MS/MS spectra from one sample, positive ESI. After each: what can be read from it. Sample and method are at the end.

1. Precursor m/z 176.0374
- intense [>40%]: 84.0443 [C4H6NO+] / 130.0320 [C5H8NOS+] / 176.0374 [C6H10NO3S+ (precursor)] / 112.0214 [C5H6NS+] / 86.0058 [C3H4NS+]
- moderate [10-40%]: 58.9952 [C2H3S+] / 86.9898 [C3H3OS+] / 148.0424 [C5H10NO2S+] / 105.0003 [C3H5O2S+] / 72.0443 [C3H6NO+] / 102.0371 [C4H8NS+]
- faint [<10%]: 132.0112 [C4H6NO2S+] / 131.0161 [C5H7O2S+] / 85.0105 [C4H5S+] / 158.0268 [C6H8NO2S+] / 104.0160 [C3H6NOS+] / 76.0213 / 114.0370
ID: Composition C6H10NO3S+; not identified further. Likely class: Carboxylic acids and derivatives. Estimated probability 1.00. Observed at 64 s.

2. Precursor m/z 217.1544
- intense [>40%]: 72.0807 [C4H10N+] / 200.1279 [C10H18NO3+] / 217.1544 [C10H21N2O3+ (precursor)] / 70.0651 [C4H8N+] / 84.0807 [C5H10N+]
- moderate [10-40%]: 102.0548 [C4H8NO2+] / 112.0755 [C6H10NO+] / 84.0442 [C4H6NO+] / 128.1065 [C7H14NO+] / 144.1020 [C7H14NO2+] / 176.0373 / 157.1335 [C8H17N2O+] / 130.0323 / 57.0337 [C3H5O+]
- faint [<10%]: 115.0868 [C5H11N2O+] / 175.1080 [C7H15N2O3+] / 157.0980 / 84.9823 / 112.0214 / 149.9618 / 86.0060 / 59.8868 / 59.0726 / 59.0505
ID: C10H21N2O3+; most likely C10H20N2O3 as [M+H]+. No structure assigned. Estimated probability 0.95. Observed at 67 s.

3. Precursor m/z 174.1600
- intense [>40%]: 129.1021
- moderate [10-40%]: 86.0963 [C5H12N+] / 174.1599 [C8H20N3O+ (precursor)]
- faint [<10%]: 103.1229 [C5H15N2+] / 87.0997 / 58.0653 [C3H8N+]
ID: Composition C8H20N3O+; not identified further. Estimated probability 0.99. Observed at 69 s.

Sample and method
Organism: Mus musculus
Mass spectrometer: Q Exactive
Study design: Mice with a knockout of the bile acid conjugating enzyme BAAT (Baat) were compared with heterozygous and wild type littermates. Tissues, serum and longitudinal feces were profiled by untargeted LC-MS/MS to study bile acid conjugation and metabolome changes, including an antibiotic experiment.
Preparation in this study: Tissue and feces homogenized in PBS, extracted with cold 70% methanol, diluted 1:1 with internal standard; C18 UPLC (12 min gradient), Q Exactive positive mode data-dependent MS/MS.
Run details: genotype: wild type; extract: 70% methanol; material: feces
Dataset: BAAT knockout mouse metabolome
Keywords: Mouse, bile acid, BAAT
